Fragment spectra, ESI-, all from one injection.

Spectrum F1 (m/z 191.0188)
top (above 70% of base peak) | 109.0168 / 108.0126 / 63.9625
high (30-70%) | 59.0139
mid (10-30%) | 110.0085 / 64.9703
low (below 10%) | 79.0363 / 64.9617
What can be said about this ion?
No confident match or formula. Retention 590 s. CE 40.

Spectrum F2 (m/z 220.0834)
top (above 70% of base peak) | 59.0138 [C2H3O2-]
high (30-70%) | 100.0405 [C4H6NO2-]
mid (10-30%) | 101.0245 [C4H5O3-] / 89.0249 [C3H5O3-] / 71.0142
low (below 10%) | 72.0806 / 54.0135
What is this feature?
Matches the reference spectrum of N-acetylglucosamine. Formula C8H15NO6, ion [M-H]-, structure N(=C(C)O)C1C(O)OC(CO)C(O)C1O. Could also be N-Acetyl-D-Mannosamine (CC(=O)NC(C=O)C(O)C(O)C(O)CO). Retention 611 s. CE 40.

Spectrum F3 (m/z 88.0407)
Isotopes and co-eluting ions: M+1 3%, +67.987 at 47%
top (above 70% of base peak) | 88.0408 [C3H6NO2- precursor]
low (below 10%) | 71.9442 / 71.0142 [C3H3O2- (loss of NH3)] / 61.0378 / 59.0138 [C2H3O2- (loss of CH3N)]
Identity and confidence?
Ion C3H6NO2-, likely [M-H]- of C3H7NO2; structure open. Retention 622 s. CE 40.
Candidates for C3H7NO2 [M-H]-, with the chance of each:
beta-Alanine, NCCC(=O)O, p=14%
Alanine, CC(N)C(=O)O, p=14%
3-aminoprop-1-ene-1,2-diol, NCC(O)=CO, p=9%
Lactamide, CC(O)C(N)=O, p=5%
something else, p=58%

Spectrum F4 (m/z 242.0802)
top (above 70% of base peak) | 168.0437 [C4H11NO4P- (loss of C3H6O2)] / 78.9594 [O3P-]
mid (10-30%) | 242.0804 [C7H17NO6P- precursor] / 152.9965 [C3H6O5P- (loss of C4H11NO)] / 145.0621
low (below 10%) | 171.0073 [C3H8O6P- (loss of C4H9N)] / 127.0514 / 116.0957 / 82.0645
Which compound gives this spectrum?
The ion is C7H17NO6P-. Retention 624 s. CE 40.

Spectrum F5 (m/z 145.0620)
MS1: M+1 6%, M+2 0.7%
top (above 70% of base peak) | 145.0623 [C5H9N2O3- precursor] / 127.0516 [C5H7N2O2- (loss of H2O)]
high (30-70%) | 128.0356 [C5H6NO3- (loss of NH3)] / 109.0408 [C5H5N2O- (loss of 2 H2O)]
mid (10-30%) | 125.0357 / 101.0720 [C4H9N2O- (loss of CO2)] / 84.0461 [C4H6NO- (loss of CH3NO2)] / 74.0250 [C2H4NO2- (loss of C3H5NO)]
low (below 10%) | 107.0253 / 99.0568 [C4H7N2O- (loss of CH2O2)] / 72.9927 / 70.8780 / 64.0890
What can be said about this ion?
Neutral formula C5H10N2O3 ([M-H]-); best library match Glutamine, SMILES N=C(O)CCC(N)C(=O)O. The spectrum does not separate it from Ala-gly (CC(N)C(=O)NCC(=O)O). Retention 627 s. CE 40.

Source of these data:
Source: Mus musculus
Instrument: Thermo Q Exactive Plus Orbitrap
Sample: genotype: wild type; dose: 20 ng/mL; material: bone marrow-derived macrophages; time: 16 hours; treatment: IL-4
Study: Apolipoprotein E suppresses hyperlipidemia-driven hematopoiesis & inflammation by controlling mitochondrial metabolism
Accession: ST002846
